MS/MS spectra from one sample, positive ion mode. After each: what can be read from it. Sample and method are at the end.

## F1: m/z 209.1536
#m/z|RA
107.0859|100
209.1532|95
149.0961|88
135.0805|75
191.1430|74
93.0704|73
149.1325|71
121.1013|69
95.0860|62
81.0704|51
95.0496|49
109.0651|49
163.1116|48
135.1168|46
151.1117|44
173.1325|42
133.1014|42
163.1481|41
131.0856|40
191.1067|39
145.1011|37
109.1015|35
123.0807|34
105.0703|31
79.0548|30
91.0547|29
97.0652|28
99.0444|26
The ion is C13H21O2+. Retention time: 8.0 min.
Peak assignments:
209.1532 = C13H21O2+ precursor
191.1430 = C13H19O+ (loss of H2O)
173.1325 = C13H17+ (loss of 2 H2O)
163.1481 = C12H19+ (loss of CH2O2)
163.1116 = C11H15O+ (loss of C2H6O)
151.1117 = C10H15O+ (loss of C3H6O)
149.1325 = C11H17+ (loss of C2H4O2)
145.1011 = C11H13+ (loss of C2H8O2)
135.1168 = C10H15+ (loss of C3H6O2)
131.0856 = C10H11+ (loss of C3H10O2)
109.1015 = C8H13+ (loss of C5H8O2)
109.0651 = C7H9O+ (loss of C6H12O)
107.0859 = C8H11+ (loss of C5H10O2)
105.0703 = C8H9+ (loss of C5H12O2)
99.0444 = C5H7O2+ (loss of C8H14)
97.0652 = C6H9O+ (loss of C7H12O)
95.0860 = C7H11+ (loss of C6H10O2)
95.0496 = C6H7O+ (loss of C7H14O)
93.0704 = C7H9+ (loss of C6H12O2)
91.0547 = C7H7+ (loss of C6H14O2)
81.0704 = C6H9+ (loss of C7H12O2)
79.0548 = C6H7+ (loss of C7H14O2)

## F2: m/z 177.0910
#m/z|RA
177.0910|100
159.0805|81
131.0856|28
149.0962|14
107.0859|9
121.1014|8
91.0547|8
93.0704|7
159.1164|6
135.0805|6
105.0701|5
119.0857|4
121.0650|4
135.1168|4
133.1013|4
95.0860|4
The ion is C11H13O2+. May be an in-source fragment. Retention time: 8.0 min.
Peak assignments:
177.0910 = C11H13O2+ precursor
159.0805 = C11H11O+ (loss of H2O)
131.0856 = C10H11+ (loss of CH2O2)
121.0650 = C8H9O+ (loss of C3H4O)
119.0857 = C9H11+ (loss of C2H2O2)
107.0859 = C8H11+ (loss of C3H2O2)
105.0701 = C8H9+ (loss of C3H4O2)
95.0860 = C7H11+ (loss of C4H2O2)
93.0704 = C7H9+ (loss of C4H4O2)
91.0547 = C7H7+ (loss of C4H6O2)

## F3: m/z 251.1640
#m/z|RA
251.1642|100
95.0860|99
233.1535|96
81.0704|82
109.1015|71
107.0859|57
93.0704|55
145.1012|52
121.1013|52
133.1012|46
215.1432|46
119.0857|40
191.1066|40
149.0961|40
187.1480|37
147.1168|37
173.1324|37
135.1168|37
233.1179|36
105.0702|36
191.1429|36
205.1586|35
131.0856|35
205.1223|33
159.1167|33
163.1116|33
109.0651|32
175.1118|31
The ion is C15H23O3+. Retention time: 8.0 min.
Peak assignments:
251.1642 = C15H23O3+ precursor
233.1535 = C15H21O2+ (loss of H2O)
215.1432 = C15H19O+ (loss of 2 H2O)
205.1586 = C14H21O+ (loss of CH2O2)
205.1223 = C13H17O2+ (loss of C2H6O)
191.1429 = C13H19O+ (loss of C2H4O2)
191.1066 = C12H15O2+ (loss of C3H8O)
187.1480 = C14H19+ (loss of CH2O2 + H2O)
175.1118 = C12H15O+ (loss of C3H8O2)
173.1324 = C13H17+ (loss of C2H6O3)
163.1116 = C11H15O+ (loss of C4H8O2)
159.1167 = C12H15+ (loss of C3H8O3)
147.1168 = C11H15+ (loss of C4H8O3)
145.1012 = C11H13+ (loss of C4H10O3)
135.1168 = C10H15+ (loss of C5H8O3)
131.0856 = C10H11+ (loss of C5H12O3)
119.0857 = C9H11+ (loss of C6H12O3)
109.1015 = C8H13+ (loss of C7H10O3)
109.0651 = C7H9O+ (loss of C8H14O2)
107.0859 = C8H11+ (loss of C7H12O3)
105.0702 = C8H9+ (loss of C7H14O3)
95.0860 = C7H11+ (loss of C8H12O3)
93.0704 = C7H9+ (loss of C8H14O3)
81.0704 = C6H9+ (loss of C9H14O3)

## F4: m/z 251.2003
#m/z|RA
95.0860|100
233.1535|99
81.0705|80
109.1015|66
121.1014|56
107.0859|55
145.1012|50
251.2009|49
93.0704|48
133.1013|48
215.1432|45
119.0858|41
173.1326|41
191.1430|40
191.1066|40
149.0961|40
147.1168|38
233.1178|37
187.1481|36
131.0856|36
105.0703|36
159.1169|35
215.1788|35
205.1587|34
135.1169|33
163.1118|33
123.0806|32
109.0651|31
The ion is C16H27O2+. Retention time: 8.0 min.
Peak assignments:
251.2009 = C16H27O2+ precursor
205.1587 = C14H21O+ (loss of C2H6O)
191.1430 = C13H19O+ (loss of C3H8O)
187.1481 = C14H19+ (loss of C2H8O2)
173.1326 = C13H17+ (loss of C3H10O2)
163.1118 = C11H15O+ (loss of C5H12O)
147.1168 = C11H15+ (loss of C5H12O2)
135.1169 = C10H15+ (loss of C6H12O2)
131.0856 = C10H11+ (loss of C6H16O2)
119.0858 = C9H11+ (loss of C7H16O2)
109.1015 = C8H13+ (loss of C8H14O2)
109.0651 = C7H9O+ (loss of C9H18O)
107.0859 = C8H11+ (loss of C8H16O2)
105.0703 = C8H9+ (loss of C8H18O2)
95.0860 = C7H11+ (loss of C9H16O2)
93.0704 = C7H9+ (loss of C9H18O2)
81.0705 = C6H9+ (loss of C10H18O2)

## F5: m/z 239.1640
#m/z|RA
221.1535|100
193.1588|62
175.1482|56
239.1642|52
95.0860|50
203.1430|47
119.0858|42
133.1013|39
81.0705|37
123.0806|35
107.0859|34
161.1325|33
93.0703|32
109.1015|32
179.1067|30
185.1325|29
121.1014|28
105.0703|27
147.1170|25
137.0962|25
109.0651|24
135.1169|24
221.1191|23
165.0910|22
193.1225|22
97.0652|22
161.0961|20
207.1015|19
The ion is C14H23O3+. Retention time: 8.1 min.
Peak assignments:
239.1642 = C14H23O3+ precursor
221.1535 = C14H21O2+ (loss of H2O)
203.1430 = C14H19O+ (loss of 2 H2O)
193.1588 = C13H21O+ (loss of CH2O2)
193.1225 = C12H17O2+ (loss of C2H6O)
185.1325 = C14H17+ (loss of 3 H2O)
179.1067 = C11H15O2+ (loss of C3H8O)
175.1482 = C13H19+ (loss of CH2O2 + H2O)
165.0910 = C10H13O2+ (loss of C4H10O)
161.1325 = C12H17+ (loss of C2H6O3)
161.0961 = C11H13O+ (loss of C3H10O2)
147.1170 = C11H15+ (loss of C3H8O3)
137.0962 = C9H13O+ (loss of C5H10O2)
135.1169 = C10H15+ (loss of C4H8O3)
119.0858 = C9H11+ (loss of C5H12O3)
109.1015 = C8H13+ (loss of C6H10O3)
109.0651 = C7H9O+ (loss of C7H14O2)
107.0859 = C8H11+ (loss of C6H12O3)
105.0703 = C8H9+ (loss of C6H14O3)
97.0652 = C6H9O+ (loss of C8H14O2)
95.0860 = C7H11+ (loss of C7H12O3)
93.0703 = C7H9+ (loss of C7H14O3)
81.0705 = C6H9+ (loss of C8H14O3)

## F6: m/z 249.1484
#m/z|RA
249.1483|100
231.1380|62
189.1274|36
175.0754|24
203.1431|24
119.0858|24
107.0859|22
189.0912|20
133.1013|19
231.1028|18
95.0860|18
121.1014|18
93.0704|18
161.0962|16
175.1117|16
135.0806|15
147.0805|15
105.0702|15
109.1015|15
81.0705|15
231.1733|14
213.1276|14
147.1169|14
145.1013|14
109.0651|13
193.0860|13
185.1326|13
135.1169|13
The ion is C15H21O3+. Retention time: 8.1 min.
Peak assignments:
249.1483 = C15H21O3+ precursor
231.1380 = C15H19O2+ (loss of H2O)
213.1276 = C15H17O+ (loss of 2 H2O)
203.1431 = C14H19O+ (loss of CH2O2)
193.0860 = C11H13O3+ (loss of C4H8)
189.1274 = C13H17O+ (loss of C2H4O2)
189.0912 = C12H13O2+ (loss of C3H8O)
185.1326 = C14H17+ (loss of CH2O2 + H2O)
175.1117 = C12H15O+ (loss of C3H6O2)
175.0754 = C11H11O2+ (loss of C4H10O)
161.0962 = C11H13O+ (loss of C4H8O2)
147.1169 = C11H15+ (loss of C4H6O3)
147.0805 = C10H11O+ (loss of C5H10O2)
145.1013 = C11H13+ (loss of C4H8O3)
135.1169 = C10H15+ (loss of C5H6O3)
119.0858 = C9H11+ (loss of C6H10O3)
109.1015 = C8H13+ (loss of C7H8O3)
109.0651 = C7H9O+ (loss of C8H12O2)
107.0859 = C8H11+ (loss of C7H10O3)
105.0702 = C8H9+ (loss of C7H12O3)
95.0860 = C7H11+ (loss of C8H10O3)
93.0704 = C7H9+ (loss of C8H12O3)
81.0705 = C6H9+ (loss of C9H12O3)

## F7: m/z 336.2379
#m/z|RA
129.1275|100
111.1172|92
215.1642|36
Likely formula C16H30O6 ([M+NH4]+, ion C16H34NO6+). Retention time: 8.1 min.
Peak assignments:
215.1642 = C12H23O3+ (loss of C4H11NO3)
129.1275 = C8H17O+
111.1172 = C8H15+

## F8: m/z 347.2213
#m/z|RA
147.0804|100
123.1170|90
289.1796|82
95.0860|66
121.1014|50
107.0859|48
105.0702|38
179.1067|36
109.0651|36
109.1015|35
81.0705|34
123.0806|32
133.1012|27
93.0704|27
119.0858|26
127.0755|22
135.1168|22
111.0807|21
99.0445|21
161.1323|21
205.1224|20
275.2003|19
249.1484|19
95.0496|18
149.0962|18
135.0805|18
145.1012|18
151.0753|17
Likely formula C21H30O4 ([M+H]+, ion C21H31O4+). Retention time: 8.1 min.
Peak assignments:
289.1796 = C18H25O3+ (loss of C3H6O)
275.2003 = C18H27O2+ (loss of C3H4O2)
249.1484 = C15H21O3+ (loss of C6H10O)
205.1224 = C13H17O2+ (loss of C8H14O2)
179.1067 = C11H15O2+ (loss of C10H16O2)
161.1323 = C12H17+ (loss of C9H14O4)
151.0753 = C9H11O2+ (loss of C12H20O2)
147.0804 = C10H11O+
145.1012 = C11H13+
135.1168 = C10H15+
127.0755 = C7H11O2+
123.1170 = C9H15+
119.0858 = C9H11+
111.0807 = C7H11O+
109.1015 = C8H13+
109.0651 = C7H9O+
107.0859 = C8H11+
105.0702 = C8H9+
99.0445 = C5H7O2+
95.0860 = C7H11+
95.0496 = C6H7O+
93.0704 = C7H9+
81.0705 = C6H9+

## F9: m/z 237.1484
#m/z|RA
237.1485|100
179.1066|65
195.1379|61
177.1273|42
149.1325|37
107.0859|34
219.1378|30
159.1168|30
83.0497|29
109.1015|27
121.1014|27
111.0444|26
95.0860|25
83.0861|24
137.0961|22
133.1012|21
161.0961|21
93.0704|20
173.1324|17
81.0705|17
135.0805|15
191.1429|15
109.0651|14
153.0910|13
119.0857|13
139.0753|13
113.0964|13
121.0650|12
Likely formula C14H20O3 ([M+H]+, ion C14H21O3+). Retention time: 8.1 min.
Peak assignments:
237.1485 = C14H21O3+ precursor
219.1378 = C14H19O2+ (loss of H2O)
195.1379 = C12H19O2+ (loss of C2H2O)
191.1429 = C13H19O+ (loss of CH2O2)
179.1066 = C11H15O2+ (loss of C3H6O)
177.1273 = C12H17O+ (loss of C2H4O2)
173.1324 = C13H17+ (loss of CH2O2 + H2O)
161.0961 = C11H13O+ (loss of C3H8O2)
159.1168 = C12H15+ (loss of C2H6O3)
153.0910 = C9H13O2+ (loss of C5H8O)
149.1325 = C11H17+ (loss of C3H4O3)
139.0753 = C8H11O2+ (loss of C6H10O)
137.0961 = C9H13O+ (loss of C5H8O2)
121.0650 = C8H9O+ (loss of C6H12O2)
119.0857 = C9H11+ (loss of C5H10O3)
113.0964 = C7H13O+ (loss of C7H8O2)
111.0444 = C6H7O2+ (loss of C8H14O)
109.1015 = C8H13+ (loss of C6H8O3)
109.0651 = C7H9O+ (loss of C7H12O2)
107.0859 = C8H11+ (loss of C6H10O3)
95.0860 = C7H11+ (loss of C7H10O3)
93.0704 = C7H9+ (loss of C7H12O3)
83.0861 = C6H11+ (loss of C8H10O3)
83.0497 = C5H7O+ (loss of C9H14O2)
81.0705 = C6H9+ (loss of C8H12O3)

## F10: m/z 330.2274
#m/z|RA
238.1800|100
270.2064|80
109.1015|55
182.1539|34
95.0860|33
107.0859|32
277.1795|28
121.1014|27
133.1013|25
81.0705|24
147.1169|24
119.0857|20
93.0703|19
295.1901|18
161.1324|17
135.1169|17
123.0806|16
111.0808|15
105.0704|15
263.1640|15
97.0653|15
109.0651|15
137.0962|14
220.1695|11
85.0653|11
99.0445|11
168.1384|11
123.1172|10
The ion is C17H32NO5+. Retention time: 8.2 min.
Peak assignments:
295.1901 = C17H27O4+ (loss of H2O + NH3)
277.1795 = C17H25O3+ (loss of 2 H2O + NH3)
270.2064 = C15H28NO3+ (loss of C2H4O2)
263.1640 = C16H23O3+ (loss of CH9NO2)
238.1800 = C14H24NO2+ (loss of C3H8O3)
220.1695 = C14H22NO+ (loss of C3H10O4)
182.1539 = C11H20NO+ (loss of C6H12O4)
168.1384 = C10H18NO+ (loss of C7H14O4)
161.1324 = C12H17+ (loss of C5H15NO5)
147.1169 = C11H15+ (loss of C6H17NO5)
137.0962 = C9H13O+ (loss of C8H19NO4)
135.1169 = C10H15+ (loss of C7H17NO5)
123.1172 = C9H15+
119.0857 = C9H11+
111.0808 = C7H11O+
109.1015 = C8H13+
109.0651 = C7H9O+
107.0859 = C8H11+
105.0704 = C8H9+
99.0445 = C5H7O2+
97.0653 = C6H9O+
95.0860 = C7H11+
93.0703 = C7H9+
85.0653 = C5H9O+
81.0705 = C6H9+

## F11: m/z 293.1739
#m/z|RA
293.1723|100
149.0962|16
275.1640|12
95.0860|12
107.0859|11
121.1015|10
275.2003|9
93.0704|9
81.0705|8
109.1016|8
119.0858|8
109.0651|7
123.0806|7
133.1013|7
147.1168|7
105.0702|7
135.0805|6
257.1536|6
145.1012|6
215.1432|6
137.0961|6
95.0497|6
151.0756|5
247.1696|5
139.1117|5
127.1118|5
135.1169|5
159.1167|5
No confident match or formula. Retention time: 8.2 min.

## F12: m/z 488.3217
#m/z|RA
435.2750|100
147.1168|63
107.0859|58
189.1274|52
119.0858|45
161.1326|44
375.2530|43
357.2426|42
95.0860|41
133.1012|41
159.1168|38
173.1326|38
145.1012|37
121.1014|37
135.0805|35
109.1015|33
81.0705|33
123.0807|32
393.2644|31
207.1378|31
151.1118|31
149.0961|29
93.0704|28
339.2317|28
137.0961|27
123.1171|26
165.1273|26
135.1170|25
Likely formula C25H42O8 ([M+NH4]+, ion C25H46NO8+). Retention time: 8.2 min.
Peak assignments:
435.2750 = C25H39O6+ (loss of 2 H2O + NH3)
393.2644 = C23H37O5+ (loss of C2H9NO3)
375.2530 = C23H35O4+ (loss of C2H11NO4)
357.2426 = C23H33O3+ (loss of C2H13NO5)
339.2317 = C23H31O2+ (loss of C2H15NO6)
207.1378 = C13H19O2+
189.1274 = C13H17O+
173.1326 = C13H17+
165.1273 = C11H17O+
161.1326 = C12H17+
159.1168 = C12H15+
151.1118 = C10H15O+
147.1168 = C11H15+
145.1012 = C11H13+
137.0961 = C9H13O+
135.1170 = C10H15+
123.1171 = C9H15+
119.0858 = C9H11+
109.1015 = C8H13+
107.0859 = C8H11+
95.0860 = C7H11+
93.0704 = C7H9+
81.0705 = C6H9+

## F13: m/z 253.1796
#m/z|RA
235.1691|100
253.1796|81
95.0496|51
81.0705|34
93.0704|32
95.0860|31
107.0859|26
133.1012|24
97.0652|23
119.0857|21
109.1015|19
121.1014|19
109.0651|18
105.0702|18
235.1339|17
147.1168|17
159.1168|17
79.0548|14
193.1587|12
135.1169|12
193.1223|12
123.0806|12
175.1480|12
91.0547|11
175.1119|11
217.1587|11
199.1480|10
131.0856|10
The ion is C15H25O3+. Retention time: 8.2 min.
Peak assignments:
253.1796 = C15H25O3+ precursor
235.1691 = C15H23O2+ (loss of H2O)
217.1587 = C15H21O+ (loss of 2 H2O)
199.1480 = C15H19+ (loss of 3 H2O)
193.1587 = C13H21O+ (loss of C2H4O2)
193.1223 = C12H17O2+ (loss of C3H8O)
175.1480 = C13H19+ (loss of C2H6O3)
175.1119 = C12H15O+ (loss of C3H10O2)
159.1168 = C12H15+ (loss of C3H10O3)
147.1168 = C11H15+ (loss of C4H10O3)
135.1169 = C10H15+ (loss of C5H10O3)
131.0856 = C10H11+ (loss of C5H14O3)
119.0857 = C9H11+ (loss of C6H14O3)
109.1015 = C8H13+ (loss of C7H12O3)
109.0651 = C7H9O+ (loss of C8H16O2)
107.0859 = C8H11+ (loss of C7H14O3)
105.0702 = C8H9+ (loss of C7H16O3)
97.0652 = C6H9O+ (loss of C9H16O2)
95.0860 = C7H11+ (loss of C8H14O3)
95.0496 = C6H7O+ (loss of C9H18O2)
93.0704 = C7H9+ (loss of C8H16O3)
91.0547 = C7H7+ (loss of C8H18O3)
81.0705 = C6H9+ (loss of C9H16O3)
79.0548 = C6H7+ (loss of C9H18O3)

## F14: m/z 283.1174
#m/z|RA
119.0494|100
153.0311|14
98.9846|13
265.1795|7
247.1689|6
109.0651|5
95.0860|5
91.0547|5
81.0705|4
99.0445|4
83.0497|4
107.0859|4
The ion is C14H19O6+. Retention time: 8.2 min.
Peak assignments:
119.0494 = C8H7O+ (loss of C6H12O5)
109.0651 = C7H9O+ (loss of C7H10O5)
107.0859 = C8H11+ (loss of C6H8O6)
99.0445 = C5H7O2+ (loss of C9H12O4)
95.0860 = C7H11+ (loss of C7H8O6)
91.0547 = C7H7+ (loss of C7H12O6)
83.0497 = C5H7O+
81.0705 = C6H9+

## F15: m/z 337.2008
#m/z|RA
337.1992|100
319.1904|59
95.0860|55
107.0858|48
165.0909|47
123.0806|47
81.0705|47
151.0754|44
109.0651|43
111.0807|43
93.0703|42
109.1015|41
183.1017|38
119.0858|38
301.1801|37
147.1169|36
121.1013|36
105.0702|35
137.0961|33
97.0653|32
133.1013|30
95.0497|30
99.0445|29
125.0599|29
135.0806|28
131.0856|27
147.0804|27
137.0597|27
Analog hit: FA 18:2;O3 | [M+H-2H2O]+ | delta +43.9898 | +CO2. That gives C19H29O5+. The formula is firmer than the structure. Retention time: 8.3 min.
Peak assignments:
337.1992 = C19H29O5+ precursor
319.1904 = C19H27O4+ (loss of H2O)
301.1801 = C19H25O3+ (loss of 2 H2O)
165.0909 = C10H13O2+ (loss of C9H16O3)
151.0754 = C9H11O2+ (loss of C10H18O3)
147.1169 = C11H15+ (loss of C8H14O5)
137.0961 = C9H13O+
137.0597 = C8H9O2+
131.0856 = C10H11+
125.0599 = C7H9O2+
119.0858 = C9H11+
109.1015 = C8H13+
109.0651 = C7H9O+
107.0858 = C8H11+
105.0702 = C8H9+
99.0445 = C5H7O2+
97.0653 = C6H9O+
95.0860 = C7H11+
95.0497 = C6H7O+
93.0703 = C7H9+
81.0705 = C6H9+

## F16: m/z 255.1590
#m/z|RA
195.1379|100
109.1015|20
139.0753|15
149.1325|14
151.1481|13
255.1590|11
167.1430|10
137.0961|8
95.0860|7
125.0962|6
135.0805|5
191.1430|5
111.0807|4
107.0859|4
The ion is C14H23O4+. Retention time: 8.3 min.
Peak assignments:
255.1590 = C14H23O4+ precursor
195.1379 = C12H19O2+ (loss of C2H4O2)
191.1430 = C13H19O+ (loss of CH2O2 + H2O)
167.1430 = C11H19O+ (loss of C3H4O3)
151.1481 = C11H19+ (loss of C3H4O4)
149.1325 = C11H17+ (loss of C3H6O4)
139.0753 = C8H11O2+ (loss of C6H12O2)
137.0961 = C9H13O+ (loss of C5H10O3)
125.0962 = C8H13O+ (loss of C6H10O3)
111.0807 = C7H11O+ (loss of C7H12O3)
109.1015 = C8H13+ (loss of C6H10O4)
107.0859 = C8H11+ (loss of C6H12O4)
95.0860 = C7H11+ (loss of C7H12O4)

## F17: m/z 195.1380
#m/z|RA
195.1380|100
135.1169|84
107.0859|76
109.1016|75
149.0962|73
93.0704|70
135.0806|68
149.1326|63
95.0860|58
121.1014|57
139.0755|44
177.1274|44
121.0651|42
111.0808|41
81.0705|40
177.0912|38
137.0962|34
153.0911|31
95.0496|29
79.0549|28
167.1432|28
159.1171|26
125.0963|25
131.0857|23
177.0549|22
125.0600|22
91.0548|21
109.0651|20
The ion is C12H19O2+. Retention time: 8.3 min.
Peak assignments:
195.1380 = C12H19O2+ precursor
177.1274 = C12H17O+ (loss of H2O)
167.1432 = C11H19O+ (loss of CO)
159.1171 = C12H15+ (loss of 2 H2O)
153.0911 = C9H13O2+ (loss of C3H6)
149.1326 = C11H17+ (loss of CH2O2)
139.0755 = C8H11O2+ (loss of C4H8)
137.0962 = C9H13O+ (loss of C3H6O)
135.1169 = C10H15+ (loss of C2H4O2)
131.0857 = C10H11+ (loss of C2H8O2)
125.0963 = C8H13O+ (loss of C4H6O)
125.0600 = C7H9O2+ (loss of C5H10)
121.0651 = C8H9O+ (loss of C4H10O)
111.0808 = C7H11O+ (loss of C5H8O)
109.1016 = C8H13+ (loss of C4H6O2)
109.0651 = C7H9O+ (loss of C5H10O)
107.0859 = C8H11+ (loss of C4H8O2)
95.0860 = C7H11+ (loss of C5H8O2)
95.0496 = C6H7O+ (loss of C6H12O)
93.0704 = C7H9+ (loss of C5H10O2)
91.0548 = C7H7+ (loss of C5H12O2)
81.0705 = C6H9+ (loss of C6H10O2)
79.0549 = C6H7+ (loss of C6H12O2)

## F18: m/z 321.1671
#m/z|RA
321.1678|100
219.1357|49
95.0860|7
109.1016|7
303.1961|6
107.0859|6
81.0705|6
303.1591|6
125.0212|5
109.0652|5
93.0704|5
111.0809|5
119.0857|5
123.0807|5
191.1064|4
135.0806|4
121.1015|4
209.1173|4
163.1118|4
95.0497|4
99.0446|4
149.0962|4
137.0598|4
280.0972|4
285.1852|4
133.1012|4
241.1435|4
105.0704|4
Likely formula C16H26O5 ([M+Na]+, ion C16H26NaO5+). Retention time: 8.4 min.
Peak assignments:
321.1678 = C16H26NaO5+ precursor
241.1435 = C13H21O4+ (loss of C3H5NaO)
219.1357 = C12H20NaO2+ (loss of C4H6O3)
209.1173 = C12H17O3+ (loss of C4H9NaO2)
191.1064 = C12H15O2+ (loss of C4H11NaO3)
163.1118 = C11H15O+ (loss of C5H11NaO4)
137.0598 = C8H9O2+ (loss of C8H17NaO3)
125.0212 = C4H6NaO3+ (loss of C12H20O2)
119.0857 = C9H11+
111.0809 = C7H11O+
109.1016 = C8H13+
109.0652 = C7H9O+
107.0859 = C8H11+
105.0704 = C8H9+
99.0446 = C5H7O2+
95.0860 = C7H11+
95.0497 = C6H7O+
93.0704 = C7H9+
81.0705 = C6H9+

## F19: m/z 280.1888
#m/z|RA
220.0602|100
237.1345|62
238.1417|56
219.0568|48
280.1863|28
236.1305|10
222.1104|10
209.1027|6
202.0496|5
Unknown. Retention time: 8.4 min.

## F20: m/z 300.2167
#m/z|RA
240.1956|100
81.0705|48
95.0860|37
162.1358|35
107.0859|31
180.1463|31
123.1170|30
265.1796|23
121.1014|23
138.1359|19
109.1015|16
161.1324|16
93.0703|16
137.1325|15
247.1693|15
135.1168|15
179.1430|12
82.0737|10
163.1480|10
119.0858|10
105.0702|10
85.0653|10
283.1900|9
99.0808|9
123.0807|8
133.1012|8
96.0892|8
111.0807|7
The ion is C16H30NO4+. Retention time: 8.4 min.
Peak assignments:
283.1900 = C16H27O4+ (loss of NH3)
265.1796 = C16H25O3+ (loss of H2O + NH3)
247.1693 = C16H23O2+ (loss of 2 H2O + NH3)
240.1956 = C14H26NO2+ (loss of C2H4O2)
179.1430 = C12H19O+ (loss of C4H11NO3)
163.1480 = C12H19+ (loss of C4H11NO4)
161.1324 = C12H17+ (loss of C4H13NO4)
137.1325 = C10H17+ (loss of C6H13NO4)
135.1168 = C10H15+ (loss of C6H15NO4)
123.1170 = C9H15+ (loss of C7H15NO4)
119.0858 = C9H11+ (loss of C7H19NO4)
111.0807 = C7H11O+ (loss of C9H19NO3)
109.1015 = C8H13+ (loss of C8H17NO4)
107.0859 = C8H11+ (loss of C8H19NO4)
105.0702 = C8H9+ (loss of C8H21NO4)
99.0808 = C6H11O+
95.0860 = C7H11+
93.0703 = C7H9+
85.0653 = C5H9O+
81.0705 = C6H9+

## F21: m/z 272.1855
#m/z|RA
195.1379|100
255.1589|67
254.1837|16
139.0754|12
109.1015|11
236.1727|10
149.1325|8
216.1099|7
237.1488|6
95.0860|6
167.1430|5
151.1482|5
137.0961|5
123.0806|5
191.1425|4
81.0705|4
The ion is C14H26NO4+. Retention time: 8.4 min.
Peak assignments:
255.1589 = C14H23O4+ (loss of NH3)
237.1488 = C14H21O3+ (loss of H2O + NH3)
195.1379 = C12H19O2+ (loss of C2H7NO2)
191.1425 = C13H19O+ (loss of CH7NO3)
167.1430 = C11H19O+ (loss of C3H7NO3)
151.1482 = C11H19+ (loss of C3H7NO4)
149.1325 = C11H17+ (loss of C3H9NO4)
139.0754 = C8H11O2+ (loss of C6H15NO2)
137.0961 = C9H13O+ (loss of C5H13NO3)
109.1015 = C8H13+ (loss of C6H13NO4)
95.0860 = C7H11+ (loss of C7H15NO4)
81.0705 = C6H9+ (loss of C8H17NO4)

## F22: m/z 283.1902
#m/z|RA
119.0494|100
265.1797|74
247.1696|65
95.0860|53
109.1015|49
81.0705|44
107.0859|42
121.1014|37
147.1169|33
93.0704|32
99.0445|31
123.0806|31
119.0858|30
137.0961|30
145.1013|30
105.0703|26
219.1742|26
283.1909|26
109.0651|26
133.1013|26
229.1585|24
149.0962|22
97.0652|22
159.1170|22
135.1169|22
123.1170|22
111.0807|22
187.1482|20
Likely formula C16H26O4 ([M+H]+, ion C16H27O4+). Retention time: 8.4 min.
Peak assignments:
283.1909 = C16H27O4+ precursor
265.1797 = C16H25O3+ (loss of H2O)
247.1696 = C16H23O2+ (loss of 2 H2O)
229.1585 = C16H21O+ (loss of 3 H2O)
219.1742 = C15H23O+ (loss of CH2O2 + H2O)
187.1482 = C14H19+ (loss of C2H8O4)
147.1169 = C11H15+ (loss of C5H12O4)
145.1013 = C11H13+ (loss of C5H14O4)
137.0961 = C9H13O+ (loss of C7H14O3)
135.1169 = C10H15+ (loss of C6H12O4)
123.1170 = C9H15+ (loss of C7H12O4)
119.0858 = C9H11+ (loss of C7H16O4)
119.0494 = C8H7O+ (loss of C8H20O3)
111.0807 = C7H11O+ (loss of C9H16O3)
109.1015 = C8H13+ (loss of C8H14O4)
109.0651 = C7H9O+ (loss of C9H18O3)
107.0859 = C8H11+ (loss of C8H16O4)
105.0703 = C8H9+ (loss of C8H18O4)
99.0445 = C5H7O2+ (loss of C11H20O2)
97.0652 = C6H9O+ (loss of C10H18O3)
95.0860 = C7H11+ (loss of C9H16O4)
93.0704 = C7H9+ (loss of C9H18O4)
81.0705 = C6H9+

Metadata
Organism listed for the study: Lingulodinium
Acquired on: Q Exactive
Study design: Environmental metabolomics of seawater dissolved organic matter and sea spray aerosol collected during a spring dinoflagellate red tide at a coastal pier. Samples were taken on successive days to follow changes over the bloom.
Sample: material: sea spray aerosol (PPL extracted); setting: coastal pier, red tide bloom; method: positive mode
Dataset: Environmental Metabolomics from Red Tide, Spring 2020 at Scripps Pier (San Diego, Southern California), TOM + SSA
